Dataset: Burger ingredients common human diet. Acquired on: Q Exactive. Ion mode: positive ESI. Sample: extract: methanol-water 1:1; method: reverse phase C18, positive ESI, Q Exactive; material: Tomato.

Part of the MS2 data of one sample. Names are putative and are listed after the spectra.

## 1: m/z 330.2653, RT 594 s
277.217	100	C18H29O2+ (2 H2O + NH3 lost)
95.086	80	C7H11+
121.101	42
93.070	37	C7H9+
81.070	36	C6H9+
135.117	35	C10H15+ (C8H21NO4 lost)
109.101	31	C8H13+
107.086	29	C8H11+
113.096	28
67.055	24
149.133	21	C11H17+ (C7H19NO4 lost)
259.206	21	C18H27O+ (H9NO3 lost)
133.101	17	C10H13+ (C8H23NO4 lost)
139.112	16
147.117	15	C11H15+ (C7H21NO4 lost)
69.070	14	C5H9+
97.101	14	C7H13+
79.054	13	C6H7+
125.096	12	C8H13O+
119.085	12	C9H11+
55.055	12	C4H7+
83.086	11	C6H11+
295.226	11	C18H31O3+ (H2O + NH3 lost)
294.216	10
159.117	10	C12H15+ (C6H21NO4 lost)
203.128	9
105.070	9	C8H9+
123.117	8	C9H15+
161.133	8	C12H17+ (C6H19NO4 lost)
185.118	8
241.195	7	C18H25+ (H11NO4 lost)
171.117	7
163.148	7
131.086	6	C10H11+ (C8H25NO4 lost)
173.133	6	C13H17+ (C5H19NO4 lost)
91.054	6	C7H7+
## 2: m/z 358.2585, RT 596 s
121.101	100
199.133	98	C11H19O3+ (C8H17NO2 lost)
290.212	93	C18H28NO2+ (CH8O3 lost)
93.070	85	C7H9+
81.070	82	C6H9+
167.107	79	C10H15O2+ (C9H21NO3 lost)
67.055	48	C5H7+
55.055	46	C4H7+
79.055	38	C6H7+
123.117	30	C9H15+
107.085	30	C8H11+
85.065	30	C5H9O+
95.086	29	C7H11+
71.049	29	C4H7O+
308.222	29	C18H30NO3+ (CH6O2 lost)
169.146	27
149.096	27	C10H13O+
139.112	25	C9H15O+
69.070	24	C5H9+
97.101	22	C7H13+
109.101	21	C8H13+
138.128	17	C9H16N+
131.086	16	C10H11+
83.049	12	C5H7O+
136.112	12	C9H14N+
83.086	11	C6H11+
340.249	11	C19H34NO4+ (H2O lost)
125.096	11	C8H13O+
262.217	10	C17H28NO+ (C2H8O4 lost)
154.122	10	C9H16NO+
91.054	10	C7H7+
180.138	9	C11H18NO+ (C8H18O4 lost)
105.070	9	C8H9+
94.065	9	C6H8N+
137.096	9	C9H13O+
119.086	8	C9H11+
## 3: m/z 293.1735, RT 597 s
107.086	100	C8H11+ (C9H14O4 lost)
275.201	89
95.086	41	C7H11+ (C10H14O4 lost)
81.070	37	C6H9+
133.101	36	C10H13+ (C7H12O4 lost)
79.055	35	C6H7+
67.055	33	C5H7+
93.070	33	C7H9+
105.070	31	C8H9+ (C9H16O4 lost)
119.086	30	C9H11+ (C8H14O4 lost)
121.101	29
109.101	28	C8H13+ (C9H12O4 lost)
97.101	28	C7H13+ (C10H12O4 lost)
293.173	27	C17H25O4+ (precursor)
125.096	27	C8H13O+ (C9H12O3 lost)
151.112	26	C10H15O+ (C7H10O3 lost)
91.054	25	C7H7+
95.049	23	C6H7O+ (C11H18O3 lost)
69.070	23	C5H9+
55.055	23	C4H7+
137.096	22	C9H13O+ (C8H12O3 lost)
131.086	20	C10H11+ (C7H14O4 lost)
147.117	20	C11H15+ (C6H10O4 lost)
83.086	20	C6H11+
145.101	20	C11H13+ (C6H12O4 lost)
149.096	18	C10H13O+ (C7H12O3 lost)
163.112	16	C11H15O+ (C6H10O3 lost)
159.117	14	C12H15+ (C5H10O4 lost)
189.112	14	C9H17O4+ (C8H8 lost)
257.190	14
117.070	12	C9H9+ (C8H16O4 lost)
139.112	12	C9H15O+ (C8H10O3 lost)
135.117	10	C10H15+ (C7H10O4 lost)
97.065	10	C6H9O+ (C11H16O3 lost)
177.128	10	C12H17O+ (C5H8O3 lost)
107.049	9	C7H7O+ (C10H18O3 lost)
## 4: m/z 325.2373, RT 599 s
151.076	100	C9H11O2+ (C10H22O2 lost)
71.086	95	C5H11+
123.081	58	C8H11O+
293.211	57	C18H29O3+ (CH4O lost)
99.080	56	C6H11O+
109.101	50	C8H13+
95.086	46	C7H11+
81.070	42	C6H9+
137.096	39	C9H13O+ (C10H20O3 lost)
209.154	37	C13H21O2+ (C6H12O2 lost)
261.185	36	C17H25O2+ (C2H8O2 lost)
67.055	36	C5H7+
307.228	33
93.070	26	C7H9+
119.086	23	C9H11+
151.112	22	C10H15O+ (C9H18O3 lost)
275.202	20	C18H27O2+ (CH6O2 lost)
289.182	20
325.238	19	C19H33O4+ (precursor)
71.050	17	C4H7O+
149.133	15	C11H17+ (C8H16O4 lost)
173.118	15	C9H17O3+ (C10H16O lost)
159.118	15	C12H15+ (C7H18O4 lost)
177.128	15	C12H17O+ (C7H16O3 lost)
79.055	15	C6H7+
107.086	15	C8H11+
125.097	15	C8H13O+
155.107	14	C9H15O2+ (C10H18O2 lost)
91.055	14	C7H7+
141.092	13	C8H13O2+ (C11H20O2 lost)
133.065	13	C9H9O+ (C10H24O3 lost)
72.089	13
95.050	12	C6H7O+
109.065	12	C7H9O+
83.086	12	C6H11+
121.102	11
## 5: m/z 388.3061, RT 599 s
171.138	100	C10H19O2+
293.211	19	C18H29O3+ (C3H13NO2 lost)
139.112	15	C9H15O+
155.107	7	C9H15O2+
173.118	7	C9H17O3+
69.070	6	C5H9+
109.102	5	C8H13+
99.081	5	C6H11O+
74.097	5
211.133	4	C12H19O3+ (C9H23NO2 lost)
71.086	4
311.221	3
151.112	3
347.132	3
212.092	2
## 6: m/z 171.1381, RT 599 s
171.138	100	C10H19O2+ (precursor)
69.070	100	C5H9+ (C5H10O2 lost)
71.086	67	C5H11+ (C5H8O2 lost)
99.081	46	C6H11O+ (C4H8O lost)
139.112	41	C9H15O+ (CH4O lost)
83.049	12	C5H7O+ (C5H12O lost)
55.055	11	C4H7+ (C6H12O2 lost)
100.112	9
93.070	8	C7H9+ (C3H10O2 lost)
97.065	8	C6H9O+ (C4H10O lost)
79.054	8	C6H7+ (C4H12O2 lost)
142.147	8
111.117	6	C8H15+ (C2H4O2 lost)
71.050	5	C4H7O+ (C6H12O lost)
67.055	4	C5H7+ (C5H12O2 lost)
130.008	4
95.086	4
121.101	4
83.086	4
81.070	3
69.034	3
101.060	3
130.050	3
148.018	3
57.070	2
113.108	2
97.101	2
## 7: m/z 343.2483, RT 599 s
171.138	100	C10H19O2+ (C9H16O3 lost)
293.211	46	C18H29O3+ (CH6O2 lost)
71.086	33	C5H11+
139.112	28	C9H15O+
99.081	24	C6H11O+
69.070	23	C5H9+
173.117	19	C9H17O3+ (C10H18O2 lost)
109.101	18	C8H13+
155.107	16	C9H15O2+ (C10H20O3 lost)
151.112	16	C10H15O+ (C9H20O4 lost)
165.128	14	C11H17O+ (C8H18O4 lost)
67.055	11	C5H7+
275.201	9	C18H27O2+ (CH8O3 lost)
95.086	9	C7H11+
177.128	8	C12H17O+ (C7H18O4 lost)
81.070	8	C6H9+
93.070	7	C7H9+
137.096	6	C9H13O+
83.049	5	C5H7O+
119.086	5	C9H11+
159.117	5	C12H15+ (C7H20O5 lost)
79.055	4	C6H7+
149.133	4
181.122	4
311.222	4
55.055	4
121.101	3
83.086	3
97.065	3
237.149	3
151.076	3
71.050	3
123.080	3
133.101	3
95.049	3
135.117	3
## 8: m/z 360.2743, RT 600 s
171.138	100	C10H19O2+ (C9H19NO3 lost)
139.112	26	C9H15O+
173.117	21	C9H17O3+ (C10H21NO2 lost)
293.211	16	C18H29O3+ (CH9NO2 lost)
155.107	16	C9H15O2+
69.070	12	C5H9+
109.101	9	C8H13+
71.086	8	C5H11+
99.081	7	C6H11O+
151.112	4
67.055	3
211.134	3
93.070	2
95.086	2
## 9: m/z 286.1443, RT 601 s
201.055	100	C12H9O3+ (*C(=O)C=CC=Cc1ccc2c(c1)OCO2)
286.144	89	C17H20NO3+ (precursor)
135.044	16	C8H7O2+ (C9H13NO lost)
112.076	7	C6H10NO+ (*C(=O)N1CCCCC1)
171.044	6	C11H7O2+ (C6H13NO lost)
173.060	4	C11H9O2+ (*C=CC=Cc1ccc2c(c1)OCO2)
69.070	4	C5H9+
143.049	4	C10H7O+ (C7H13NO2 lost)
84.081	3	C5H10N+ tetrahydropyridinium (piperidine type)
115.054	2	C9H7+ (C8H13NO3 lost)
86.097	2	C5H12N+ (*N1CCCCC1)
## 10: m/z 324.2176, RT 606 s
97.101	100	C7H13+
125.096	87	C8H13O+ (C10H17NO3 lost)
55.055	40	C4H7+
83.086	38	C6H11+
107.086	26	C8H11+
67.055	16	C5H7+
189.112	16	C9H17O4+ (C9H13N lost)
81.070	14	C6H9+
79.055	12	C6H7+
69.034	9	C4H5O+
69.070	8	C5H9+
171.102	7	C9H15O3+ (C9H15NO lost)
135.081	7	C9H11O+ (C9H19NO3 lost)
71.086	6	C5H11+
143.107	6	C8H15O2+ (C10H15NO2 lost)
93.070	6	C7H9+
153.092	4	C9H13O2+ (C9H17NO2 lost)
83.049	4
95.086	4
55.018	4
136.112	4
324.219	4	C18H30NO4+ (precursor)
306.208	3
109.101	3
91.054	3
101.096	2
99.080	2
154.123	2
## 11: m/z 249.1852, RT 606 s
249.185	100	C16H25O2+ (precursor)
93.070	64	C7H9+ (C9H16O2 lost)
121.101	58
135.117	51	C10H15+ (C6H10O2 lost)
79.055	43	C6H7+ (C10H18O2 lost)
107.086	43	C8H11+ (C8H14O2 lost)
147.117	36	C11H15+ (C5H10O2 lost)
133.101	34	C10H13+ (C6H12O2 lost)
81.070	26	C6H9+ (C10H16O2 lost)
95.086	25	C7H11+ (C9H14O2 lost)
69.070	20	C5H9+ (C11H16O2 lost)
119.086	17	C9H11+ (C7H14O2 lost)
67.055	17	C5H7+ (C11H18O2 lost)
91.054	16	C7H7+ (C9H18O2 lost)
213.164	14
105.070	14	C8H9+ (C8H16O2 lost)
189.164	13
55.055	13	C4H7+ (C12H18O2 lost)
175.112	10
83.086	10	C6H11+ (C10H14O2 lost)
109.101	10	C8H13+ (C8H12O2 lost)
171.117	10	C13H15+ (C3H10O2 lost)
149.133	10	C11H17+ (C5H8O2 lost)
231.175	10
145.101	9	C11H13+ (C5H12O2 lost)
157.101	9
203.144	9	C14H19O+ (C2H6O lost)
159.117	7	C12H15+ (C4H10O2 lost)
189.128	6
117.070	6	C9H9+ (C7H16O2 lost)
123.080	6	C8H11O+ (C8H14O lost)
207.139	6
135.081	6
203.180	6
193.122	5
161.096	5
## 12: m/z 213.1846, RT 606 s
69.034	100	C4H5O+ (C9H20O lost)
81.070	68	C6H9+ (C7H16O2 lost)
149.133	64	C11H17+ (C2H8O2 lost)
95.086	57	C7H11+ (C6H14O2 lost)
177.164	56	C13H21+ (2 H2O lost)
107.086	56	C8H11+ (C5H14O2 lost)
97.101	55	C7H13+ (C6H12O2 lost)
69.070	54	C5H9+ (C8H16O2 lost)
135.117	54	C10H15+ (C3H10O2 lost)
93.070	50	C7H9+ (C6H16O2 lost)
121.101	50
83.086	42	C6H11+ (C7H14O2 lost)
67.055	41	C5H7+ (C8H18O2 lost)
55.055	33	C4H7+ (C9H18O2 lost)
195.138	33
97.065	31	C6H9O+ (C7H16O lost)
57.070	31	C4H9+ (C9H16O2 lost)
79.055	24	C6H7+ (C7H18O2 lost)
125.096	24	C8H13O+ (C5H12O lost)
177.128	24
111.080	23	C7H11O+ (C6H14O lost)
109.101	21	C8H13+ (C5H12O2 lost)
159.117	20
195.175	19	C13H23O+ (H2O lost)
71.086	18	C5H11+ (C8H14O2 lost)
111.117	17	C8H15+ (C5H10O2 lost)
213.186	13	C13H25O2+ (precursor)
139.112	13	C9H15O+ (C4H10O lost)
153.128	12	C10H17O+ (C3H8O lost)
167.144	11	C11H19O+ (C2H6O lost)
71.050	11	C4H7O+ (C9H18O lost)
135.081	11
123.117	9	C9H15+ (C4H10O2 lost)
85.065	9	C5H9O+ (C8H16O lost)
119.086	8
133.102	7
## 13: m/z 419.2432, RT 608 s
71.086	100	C5H11+
355.227	98	C23H31O3+ (CH2O2 + H2O lost)
149.023	64	C8H5O3+
85.101	61	C6H13+
327.232	61	C22H31O2+ (C2H4O4 lost)
373.238	44	C23H33O4+ (CH2O2 lost)
57.070	42	C4H9+
401.233	39	C24H33O5+ (H2O lost)
309.222	20	C22H29O+ (C2H6O5 lost)
121.101	17
281.226	14	C21H29+ (C3H6O6 lost)
337.217	9	C23H29O2+ (CH6O4 lost)
147.117	9	C11H15+
173.133	9	C13H17+
107.086	8	C8H11+
273.149	7	C17H21O3+ (C7H14O3 lost)
219.139	7	C14H19O2+
95.086	7	C7H11+
193.122	6	C12H17O2+
383.224	6
175.149	5	C13H19+
119.086	4	C9H11+
291.212	4
133.101	4
227.143	4
109.102	4
127.148	3
161.133	3
159.118	3
93.070	3
135.117	3
408.323	3
221.155	3
169.103	3
255.211	3
271.169	3
## 14: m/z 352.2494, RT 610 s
352.250	100	C20H34NO4+ (precursor)
275.201	81	C18H27O2+ (C2H7NO2 lost)
154.123	53	C9H16NO+ (C11H18O3 lost)
58.066	52	C3H8N+
121.101	40
133.101	33	C10H13+
100.076	33	C5H10NO+
172.134	31	C9H18NO2+ (C11H16O2 lost)
93.070	25	C7H9+
196.134	22	C11H18NO2+ (C9H16O2 lost)
257.191	22	C18H25O+ (C2H9NO3 lost)
107.086	22	C8H11+
95.086	21	C7H11+
292.227	20	C18H30NO2+ (C2H4O2 lost)
79.054	19	C6H7+
105.070	19	C8H9+
81.070	19	C6H9+
109.101	18	C8H13+
119.086	18	C9H11+
131.086	18	C10H11+
67.055	17	C5H7+
145.101	17	C11H13+
60.045	14	C2H6NO+
139.112	13	C9H15O+
334.239	13
57.034	12	C3H5O+
239.180	11	C18H23+ (C2H11NO4 lost)
159.117	11	C12H15+ (C8H19NO4 lost)
203.128	10	C10H19O4+ (C10H15N lost)
125.096	10	C8H13O+
149.096	10	C10H13O+
173.132	9	C13H17+ (C7H17NO4 lost)
117.070	9	C9H9+
147.117	9	C11H15+
71.050	9	C4H7O+
55.055	9	C4H7+
## 15: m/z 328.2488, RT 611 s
109.101	100	C8H13+
173.118	83	C9H17O3+ (C9H17NO lost)
67.055	71	C5H7+
155.107	60	C9H15O2+ (C9H19NO2 lost)
93.070	52	C7H9+
107.086	49	C8H11+
95.086	46	C7H11+
79.055	45	C6H7+
133.101	43	C10H13+ (C8H21NO4 lost)
275.200	43	C18H27O2+ (2 H2O + NH3 lost)
81.070	40	C6H9+
121.101	35
91.054	34	C7H7+
119.086	33	C9H11+
105.070	33	C8H9+
137.096	27	C9H13O+ (C9H21NO3 lost)
147.117	23	C11H15+ (C7H19NO4 lost)
131.086	22	C10H11+ (C8H23NO4 lost)
83.086	22	C6H11+
145.102	21	C11H13+ (C7H21NO4 lost)
69.070	20	C5H9+
55.055	18	C4H7+
97.101	17	C7H13+
159.117	16	C12H15+ (C6H19NO4 lost)
125.096	15	C8H13O+
139.112	14	C9H15O+ (C9H19NO3 lost)
71.050	13	C4H7O+
149.096	13	C10H13O+ (C8H21NO3 lost)
173.132	13	C13H17+ (C5H17NO4 lost)
97.065	12	C6H9O+
189.112	12	C9H17O4+ (C9H17N lost)
111.081	11	C7H11O+
57.034	11	C3H5O+
95.049	11	C6H7O+
129.070	10	C10H9+ (C8H25NO4 lost)
83.050	10	C5H7O+
## 16: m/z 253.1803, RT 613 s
235.170	100	C15H23O2+ (H2O lost)
119.086	69	C9H11+ (C6H14O3 lost)
107.086	67	C8H11+ (C7H14O3 lost)
109.065	56	C7H9O+ (C8H16O2 lost)
121.101	50
95.086	49	C7H11+ (C8H14O3 lost)
93.070	45	C7H9+ (C8H16O3 lost)
57.034	43	C3H5O+ (C12H20O2 lost)
179.143	42	C12H19O+ (C3H6O2 lost)
81.070	39	C6H9+ (C9H16O3 lost)
199.148	35	C15H19+ (3 H2O lost)
253.181	33	C15H25O3+ (precursor)
133.101	32	C10H13+ (C5H12O3 lost)
79.054	29	C6H7+ (C9H18O3 lost)
83.086	25	C6H11+ (C9H14O3 lost)
111.081	25	C7H11O+ (C8H14O2 lost)
67.055	23	C5H7+ (C10H18O3 lost)
163.111	22	C11H15O+ (C4H10O2 lost)
69.070	22	C5H9+ (C10H16O3 lost)
105.070	21	C8H9+ (C7H16O3 lost)
91.054	21	C7H7+ (C8H18O3 lost)
109.101	20	C8H13+ (C7H12O3 lost)
95.049	18	C6H7O+ (C9H18O2 lost)
135.117	17	C10H15+ (C5H10O3 lost)
55.055	17	C4H7+ (C11H18O3 lost)
97.065	16	C6H9O+ (C9H16O2 lost)
175.148	16	C13H19+ (C2H6O3 lost)
161.133	15	C12H17+ (C3H8O3 lost)
217.159	15	C15H21O+ (2 H2O lost)
85.065	14	C5H9O+ (C10H16O2 lost)
157.101	13	C12H13+ (C3H12O3 lost)
107.049	13	C7H7O+ (C8H18O2 lost)
131.086	13	C10H11+ (C5H14O3 lost)
211.170	12	C13H23O2+ (C2H2O lost)
123.080	12	C8H11O+ (C7H14O2 lost)
83.049	12	C5H7O+ (C10H18O2 lost)
## 17: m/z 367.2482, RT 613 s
293.211	100	C18H29O3+ (C3H6O2 lost)
367.248	80	C21H35O5+ (precursor)
125.096	31	C8H13O+
275.201	21	C18H27O2+ (C3H8O3 lost)
183.186	21
71.086	21	C5H11+
190.159	21
97.101	17	C7H13+
81.070	16	C6H9+
139.112	15	C9H15O+
67.055	14	C5H7+
107.086	12	C8H11+
93.070	12	C7H9+
109.101	11	C8H13+
69.070	11	C5H9+
55.055	10	C4H7+
79.054	10	C6H7+
349.320	9
95.086	9	C7H11+
171.102	9	C9H15O3+ (C12H20O2 lost)
99.080	8	C6H11O+
154.004	7
59.061	7
## 18: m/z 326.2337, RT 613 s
238.144	100	C13H20NO3+ (C5H12O lost)
220.134	74
174.128	39	C12H16N+ (C6H16O4 lost)
308.221	36	C18H30NO3+ (H2O lost)
140.107	34	C8H14NO+ (C10H18O3 lost)
83.086	20	C6H11+
154.123	19	C9H16NO+ (C9H16O3 lost)
192.139	18	C12H18NO+ (C6H14O3 lost)
107.086	16	C8H11+
132.081	15	C9H10N+ (C9H22O4 lost)
97.101	15	C7H13+
134.097	14	C9H12N+ (C9H20O4 lost)
93.070	13	C7H9+
147.117	12	C11H15+ (C7H17NO4 lost)
146.097	12	C10H12N+ (C8H20O4 lost)
157.102	11	C12H13+ (C6H19NO4 lost)
81.070	10	C6H9+
94.029	10	C5H4NO+
55.055	10	C4H7+
125.097	9	C8H13O+
71.086	9	C5H11+
117.070	8	C9H9+
122.060	8	C7H8NO+
326.231	8	C18H32NO4+ (precursor)
133.101	7	C10H13+ (C8H19NO4 lost)
67.055	7	C5H7+
79.055	6	C6H7+
81.034	6	C5H5O+
105.070	6	C8H9+
119.086	6	C9H11+
131.086	6	C10H11+ (C8H21NO4 lost)
261.896	6
220.154	5	C10H22NO4+ (C8H10 lost)
91.054	5	C7H7+
175.112	5	C12H15O+ (C6H17NO3 lost)
56.050	5	C3H6N+

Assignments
1 (330.2653): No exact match. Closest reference: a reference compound, CC(CCC1(C)C(C)CCC2(CO)C(CO)=CCCC21)CC(=O)O ([M+NH4]+ 356.2795), shifted by -26.0157 (-C2H2). So [M+NH4]+ of C18H32O4. Treat the relationship as a lead only.
2 (358.2585): Likely formula C19H35NO5 ([M+H]+, ion C19H36NO5+).
3 (293.1735): Composition C17H25O4+; not identified further.
4 (325.2373): Likely formula C19H32O4 ([M+H]+, ion C19H33O4+).
5 (388.3061): Composition C21H42NO5+; not identified further.
6 (171.1381): Composition C10H19O2+; not identified further. Possibly an in-source product of 5.
7 (343.2483): Composition C19H35O5+; not identified further.
8 (360.2743): Likely formula C19H34O5 ([M+NH4]+, ion C19H38NO5+). Class: Fatty Acyls.
9 (286.1443): Piperine, C17H19NO3, [M+H]+, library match (level 2). SMILES C1CCN(C(=O)C=CC=Cc2ccc3c(c2)OCO3)CC1
10 (324.2176): Composition C18H30NO4+; not identified further.
11 (249.1852): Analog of FA 18:4 ethyl ester; mass difference -56.0626, -C4H8. So [M+H]+ of C16H24O2. Reads as C4H8 fewer (shorter chain). The scaffold is a hypothesis.
12 (213.1846): Level 3: related to the [M+H-H2O]+ ion of 16-hydroxypalmitic acid, O=C(O)CCCCCCCCCCCCCCCO, with -C3H6 (-42.0470 Da). That gives C13H25O2+. Treat the relationship as a lead only.
13 (419.2432): Composition C24H35O6+; not identified further.
14 (352.2494): The ion is best explained as C20H34NO4+.
15 (328.2488): Composition C18H34NO4+; not identified further.
16 (253.1803): Composition C15H25O3+; not identified further.
17 (367.2482): Composition C21H35O5+; not identified further.
18 (326.2337): Likely formula C18H31NO4 ([M+H]+, ion C18H32NO4+). Class: Fatty Acyls.
